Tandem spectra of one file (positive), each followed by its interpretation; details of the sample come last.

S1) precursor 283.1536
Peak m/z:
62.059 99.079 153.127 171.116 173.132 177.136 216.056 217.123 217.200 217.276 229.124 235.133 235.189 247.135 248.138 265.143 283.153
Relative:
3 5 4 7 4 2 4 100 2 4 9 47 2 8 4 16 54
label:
- [C6H11O+] [C10H17O+] [C13H15+] - - - [C14H17O2+] - - - [C14H19O3+] - - - [C15H21O4+] [C15H23O5+ (precursor)]
Interpretation: Ion C15H23O5+, likely [M+H]+ of C15H22O5; structure open. (p = 0.95). Eluted at 5.3 min.

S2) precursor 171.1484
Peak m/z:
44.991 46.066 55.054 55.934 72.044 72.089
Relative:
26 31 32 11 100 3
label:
- [C2H8N+] [C4H7+] - [C3H6NO+] -
Interpretation: Ion C9H19N2O+, likely [M+H]+ of C9H18N2O; structure open. (p = 0.97). Eluted at 5.8 min.
Chance of each structure for C9H18N2O [M+H]+: 3-Cyclohexyl-1,1-dimethylurea, CN(C)C(=O)NC1CCCCC1, p=0.17; something else, p=0.83

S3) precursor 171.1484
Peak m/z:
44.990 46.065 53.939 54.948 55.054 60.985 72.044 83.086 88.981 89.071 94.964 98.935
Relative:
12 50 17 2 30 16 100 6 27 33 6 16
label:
- [C2H8N+] - - [C4H7+] - [C3H6NO+] [C6H11+] - [C3H9N2O+] - -
Interpretation: [M+H]+ of C9H18N2O: 3-Cyclohexyl-1,1-dimethylurea, CN(C)C(=O)NC1CCCCC1, or an isomer much like it. Class: Organic carbonic acids and derivatives. (p = 0.92). Eluted at 5.8 min.
Chance of each structure for C9H18N2O [M+H]+: 3-Cyclohexyl-1,1-dimethylurea, CN(C)C(=O)NC1CCCCC1, p=0.44; something else, p=0.56

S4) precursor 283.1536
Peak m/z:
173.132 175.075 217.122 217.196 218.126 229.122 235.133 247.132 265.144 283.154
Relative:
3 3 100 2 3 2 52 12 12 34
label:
- - [C14H17O2+] - - - [C14H19O3+] [C15H19O3+] [C15H21O4+] [C15H23O5+ (precursor)]
Interpretation: Ion formula C15H23O5+; adduct and structure open. (p = 1.00). Eluted at 5.2 min.

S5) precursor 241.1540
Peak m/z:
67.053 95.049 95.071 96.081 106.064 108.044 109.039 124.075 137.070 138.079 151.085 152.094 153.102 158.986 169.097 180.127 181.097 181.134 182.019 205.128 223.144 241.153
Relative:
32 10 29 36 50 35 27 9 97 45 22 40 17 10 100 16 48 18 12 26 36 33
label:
- [C6H7O+] - [C6H10N+] [C7H8N+] [C6H6NO+] [C5H5N2O+] [C7H10NO+] [C7H9N2O+] [C7H10N2O+•] - [C8H12N2O+•] [C8H13N2O+] - [C8H13N2O2+] - [C9H13N2O2+] - - - [C12H19N2O2+] [C12H21N2O3+ (precursor)]
Interpretation: Tentative composition C12H21N2O3+. (p = 0.88). Eluted at 5.7 min.
Chance of each structure for C12H20N2O3 [M+H]+: Neohydroxyaspergillic Acid, CC(C)Cc1ncc(C(O)C(C)C)n(O)c1=O, p=0.20; CCC(C)(O)c1cnc(CC(C)C)c(=O)n1O, p=0.12; CC(C)Cc1ncc(C(O)C(C)C)[n+]([O-])c1O, p=0.05; something else, p=0.63

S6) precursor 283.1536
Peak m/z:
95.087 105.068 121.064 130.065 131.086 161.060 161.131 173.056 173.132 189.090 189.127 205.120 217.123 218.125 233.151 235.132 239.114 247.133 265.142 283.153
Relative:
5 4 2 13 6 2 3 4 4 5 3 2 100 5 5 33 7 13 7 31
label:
- - - - [C10H11+] - - - [C13H17+] [C12H13O2+] - - [C14H17O2+] - - [C14H19O3+] - [C15H19O3+] [C15H21O4+] [C15H23O5+ (precursor)]
Interpretation: Ion C15H23O5+, likely [M+H]+ of C15H22O5; structure open. (p = 0.95). Eluted at 5.3 min.

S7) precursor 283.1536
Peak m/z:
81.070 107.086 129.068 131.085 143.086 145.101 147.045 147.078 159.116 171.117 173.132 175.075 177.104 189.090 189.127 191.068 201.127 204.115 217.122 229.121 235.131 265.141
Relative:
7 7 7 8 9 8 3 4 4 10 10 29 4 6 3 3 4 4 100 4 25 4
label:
[C6H9+] - - [C10H11+] [C11H11+] [C11H13+] - - - [C13H15+] [C13H17+] - - [C12H13O2+] - - - - [C14H17O2+] - [C14H19O3+] -
Interpretation: Ion C15H23O5+, likely [M+H]+ of C15H22O5; structure open. (p = 0.92). Eluted at 5.3 min.

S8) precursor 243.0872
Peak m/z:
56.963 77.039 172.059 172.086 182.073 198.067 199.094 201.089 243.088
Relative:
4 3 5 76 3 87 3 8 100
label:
- - - [C10H10N3+] - [C11H8N3O+] - - [C12H11N4O2+ (precursor)]
Interpretation: [M+H]+ of C12H10N4O2: lumichrome, Cc1cc2nc3[nH]c(=O)[nH]c(=O)c3nc2cc1C. Class: Pteridines and derivatives. (p = 0.92). Eluted at 5.4 min.
Chance of each structure for C12H10N4O2 [M+H]+: lumichrome, Cc1cc2nc3[nH]c(=O)[nH]c(=O)c3nc2cc1C, p=0.92; something else, p=0.08

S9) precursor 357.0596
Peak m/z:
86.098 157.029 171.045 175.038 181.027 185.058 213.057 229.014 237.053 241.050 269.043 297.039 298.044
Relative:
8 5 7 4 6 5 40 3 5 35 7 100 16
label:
- - - [C10H7O3+] - - - - [C15H9O3+] [C14H9O4+] [C15H9O5+] [C16H9O6+] -
Interpretation: Ion C18H13O8+, likely [M+H]+ of C18H12O8; structure open. (p = 0.94). Eluted at 5.8 min.
Chance of each structure for C18H12O8 [M+H]+: CC(=O)OC1Oc2ccccc2-c2c1oc1cc(O)c(O)c(O)c1c2=O, p=0.05; CC(=O)OC1Oc2c(O)cccc2-c2c1oc1cc(O)cc(O)c1c2=O (in silico), p=0.03; CC(=O)OC1CC(=O)c2c1c1c(O)cc3c(c1oc2=O)C1C=COC1O3 (in silico), p=0.03; something else, p=0.89

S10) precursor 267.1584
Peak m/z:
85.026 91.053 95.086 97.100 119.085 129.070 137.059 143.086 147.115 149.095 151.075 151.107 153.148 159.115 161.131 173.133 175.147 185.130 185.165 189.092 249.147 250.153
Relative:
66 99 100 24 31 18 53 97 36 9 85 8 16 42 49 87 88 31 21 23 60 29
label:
- [C7H7+] [C7H11+] [C7H13+] [C9H11+] [C10H9+] [C8H9O2+] [C11H11+] - [C10H13O+] [C9H11O2+] - - - - [C13H17+] [C13H19+] - - - [C15H21O3+] -
Interpretation: Ion formula C15H23O4+; adduct and structure open. Class: Prenol lipids. (p = 0.99). Eluted at 5.4 min.

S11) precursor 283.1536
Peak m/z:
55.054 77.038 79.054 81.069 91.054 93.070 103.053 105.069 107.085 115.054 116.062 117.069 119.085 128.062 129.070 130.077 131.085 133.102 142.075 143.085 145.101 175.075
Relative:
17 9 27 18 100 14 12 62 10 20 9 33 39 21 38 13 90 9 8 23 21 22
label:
[C4H7+] [C6H5+] [C6H7+] [C6H9+] [C7H7+] [C7H9+] - [C8H9+] [C8H11+] [C9H7+] - [C9H9+] [C9H11+] [C10H8+•] [C10H9+] [C10H10+•] [C10H11+] [C10H13+] - [C11H11+] [C11H13+] -
Interpretation: Ion C15H23O5+, likely [M+H]+ of C15H22O5; structure open. (p = 0.96). Eluted at 5.2 min.

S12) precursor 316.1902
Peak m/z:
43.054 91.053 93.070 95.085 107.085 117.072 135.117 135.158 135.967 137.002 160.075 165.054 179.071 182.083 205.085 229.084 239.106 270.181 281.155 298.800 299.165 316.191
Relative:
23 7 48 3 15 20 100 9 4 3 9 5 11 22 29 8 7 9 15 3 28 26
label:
[C3H7+] [C7H7+] [C7H9+] - [C8H11+] - [C10H15+] - - - [C10H10NO+] [C9H9O3+] [C10H11O3+] - [C12H13O3+] - [C16H15O2+] - - - [C19H23O3+] [C19H26NO3+ (precursor)]
Interpretation: Ion formula C19H26NO3+; adduct and structure open. (p = 1.00). Eluted at 5.5 min.

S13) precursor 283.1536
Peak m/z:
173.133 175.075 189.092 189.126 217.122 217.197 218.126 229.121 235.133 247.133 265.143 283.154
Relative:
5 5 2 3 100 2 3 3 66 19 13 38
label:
[C13H17+] - - - [C14H17O2+] - - - [C14H19O3+] [C15H19O3+] [C15H21O4+] [C15H23O5+ (precursor)]
Interpretation: Ion formula C15H23O5+; adduct and structure open. (p = 1.00). Eluted at 5.2 min.

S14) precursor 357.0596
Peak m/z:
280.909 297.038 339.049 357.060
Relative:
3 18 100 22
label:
- [C16H9O6+] [C18H11O7+] [C18H13O8+ (precursor)]
Interpretation: Ion formula C18H13O8+; adduct and structure open. (p = 0.90). Eluted at 5.8 min.

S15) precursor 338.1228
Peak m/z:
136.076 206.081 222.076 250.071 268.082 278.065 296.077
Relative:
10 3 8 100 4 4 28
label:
[C8H10NO+] - [C11H12NO4+] [C12H12NO5+] [C12H14NO6+] - [C13H14NO7+]
Interpretation: Tentative composition C16H20NO7+. (p = 0.61). Eluted at 5.5 min.

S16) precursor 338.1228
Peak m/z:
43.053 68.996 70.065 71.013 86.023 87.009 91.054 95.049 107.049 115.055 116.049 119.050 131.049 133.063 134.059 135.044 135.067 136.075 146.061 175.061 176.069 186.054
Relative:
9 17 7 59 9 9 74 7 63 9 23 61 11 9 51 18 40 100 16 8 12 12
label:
- [C3HO2+] [C4H8N+] [C3H3O2+] [C3H4NO2+] - [C7H7+] [C6H7O+] [C7H7O+] [C9H7+] [C8H6N+] [C8H7O+] [C9H7O+] - [C8H8NO+] [C8H7O2+] [C8H9NO+•] [C8H10NO+] - - - [C11H8NO2+]
Interpretation: Ion C16H20NO7+, likely [M+H]+ of C16H19NO7; structure open. Class: Carboxylic acids and derivatives. (p = 0.94). Eluted at 5.5 min.

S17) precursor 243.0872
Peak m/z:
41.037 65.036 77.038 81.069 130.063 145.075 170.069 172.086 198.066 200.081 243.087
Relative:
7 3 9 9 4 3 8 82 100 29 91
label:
- - [C6H5+ phenyl] - - - - [C10H10N3+] [C11H8N3O+] [C11H10N3O+] [C12H11N4O2+ (precursor)]
Interpretation: [M+H]+ of C12H10N4O2: lumichrome, Cc1cc2nc3[nH]c(=O)[nH]c(=O)c3nc2cc1C. Class: Pteridines and derivatives. (p = 0.92). Eluted at 5.4 min.
Chance of each structure for C12H10N4O2 [M+H]+: lumichrome, Cc1cc2nc3[nH]c(=O)[nH]c(=O)c3nc2cc1C, p=0.92; something else, p=0.08

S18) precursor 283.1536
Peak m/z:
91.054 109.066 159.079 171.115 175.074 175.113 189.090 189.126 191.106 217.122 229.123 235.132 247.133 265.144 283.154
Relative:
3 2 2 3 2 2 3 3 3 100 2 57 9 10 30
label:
- - - - - - - - - [C14H17O2+] - [C14H19O3+] [C15H19O3+] [C15H21O4+] [C15H23O5+ (precursor)]
Interpretation: Ion formula C15H23O5+; adduct and structure open. (p = 1.00). Eluted at 5.3 min.

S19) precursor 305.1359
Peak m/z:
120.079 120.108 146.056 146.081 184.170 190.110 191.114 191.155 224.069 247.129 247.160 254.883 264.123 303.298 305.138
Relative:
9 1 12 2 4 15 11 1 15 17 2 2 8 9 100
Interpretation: No annotation. Eluted at 5.3 min.

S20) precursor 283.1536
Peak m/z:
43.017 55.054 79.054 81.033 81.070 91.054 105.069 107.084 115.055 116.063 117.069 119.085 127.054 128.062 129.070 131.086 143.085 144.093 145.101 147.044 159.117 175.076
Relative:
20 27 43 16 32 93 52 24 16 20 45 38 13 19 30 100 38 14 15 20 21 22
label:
[C2H3O+] [C4H7+] [C6H7+] [C5H5O+] [C6H9+] [C7H7+] [C8H9+] - - - [C9H9+] [C9H11+] [C10H7+] [C10H8+•] [C10H9+] [C10H11+] [C11H11+] [C11H12+•] [C11H13+] [C9H7O2+] [C12H15+] -
Interpretation: Ion formula C15H23O5+; adduct and structure open. (p = 1.00). Eluted at 5.2 min.

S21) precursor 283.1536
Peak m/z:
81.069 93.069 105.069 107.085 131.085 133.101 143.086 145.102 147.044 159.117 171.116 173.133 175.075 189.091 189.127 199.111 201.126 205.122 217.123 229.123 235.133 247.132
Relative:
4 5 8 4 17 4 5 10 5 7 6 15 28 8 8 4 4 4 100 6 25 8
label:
[C6H9+] [C7H9+] [C8H9+] - [C10H11+] - [C11H11+] [C11H13+] [C9H7O2+] [C12H15+] [C13H15+] [C13H17+] - [C12H13O2+] [C13H17O+] - - - [C14H17O2+] [C15H17O2+] [C14H19O3+] [C15H19O3+]
Interpretation: Ion formula C15H23O5+; adduct and structure open. (p = 1.00). Eluted at 5.2 min.

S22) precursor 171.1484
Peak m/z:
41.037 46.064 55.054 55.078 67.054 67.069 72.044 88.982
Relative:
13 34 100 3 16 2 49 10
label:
- [C2H8N+] [C4H7+] - [C5H7+] - [C3H6NO+] -
Interpretation: Ion C9H19N2O+, likely [M+H]+ of C9H18N2O; structure open. (p = 0.98). Eluted at 5.7 min.
Chance of each structure for C9H18N2O [M+H]+: 3-Cyclohexyl-1,1-dimethylurea, CN(C)C(=O)NC1CCCCC1, p=0.17; something else, p=0.83

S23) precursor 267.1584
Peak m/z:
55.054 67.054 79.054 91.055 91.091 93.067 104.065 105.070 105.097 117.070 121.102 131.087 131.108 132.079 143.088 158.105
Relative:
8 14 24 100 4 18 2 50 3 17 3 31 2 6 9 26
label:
[C4H7+] [C5H7+] [C6H7+] [C7H7+] - - - [C8H9+] - [C9H9+] - - - - - -
Interpretation: Ion formula C15H23O4+; adduct and structure open. (p = 1.00). Eluted at 5.4 min.

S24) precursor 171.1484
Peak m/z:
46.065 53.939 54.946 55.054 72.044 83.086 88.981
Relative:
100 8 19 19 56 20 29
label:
[C2H8N+] - - [C4H7+] [C3H6NO+] [C6H11+] -
Interpretation: Ion C9H19N2O+, likely [M+H]+ of C9H18N2O; structure open. Class: Organic carbonic acids and derivatives. (p = 0.94). Eluted at 5.7 min.
Chance of each structure for C9H18N2O [M+H]+: 3-Cyclohexyl-1,1-dimethylurea, CN(C)C(=O)NC1CCCCC1, p=0.22; something else, p=0.78

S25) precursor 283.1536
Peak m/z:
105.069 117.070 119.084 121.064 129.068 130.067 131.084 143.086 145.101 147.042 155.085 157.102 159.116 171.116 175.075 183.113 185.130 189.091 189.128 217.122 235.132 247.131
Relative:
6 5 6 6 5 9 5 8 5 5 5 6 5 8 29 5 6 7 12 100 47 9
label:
[C8H9+] [C9H9+] - [C8H9O+] - - [C10H11+] [C11H11+] [C11H13+] - [C12H11+] - [C12H15+] [C13H15+] - - - [C12H13O2+] [C13H17O+] [C14H17O2+] [C14H19O3+] -
Interpretation: Ion C15H23O5+, likely [M+H]+ of C15H22O5; structure open. (p = 0.92). Eluted at 5.3 min.

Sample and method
Source: Aspergillus section Flavi
Instrument: Agilent Quadrupole Time-of-Flight LC/MS
Medium: Czapek yeast agar (CYA)
Material: agar culture plugs
Extract: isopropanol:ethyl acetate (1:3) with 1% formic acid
Time: 7 days
Dataset: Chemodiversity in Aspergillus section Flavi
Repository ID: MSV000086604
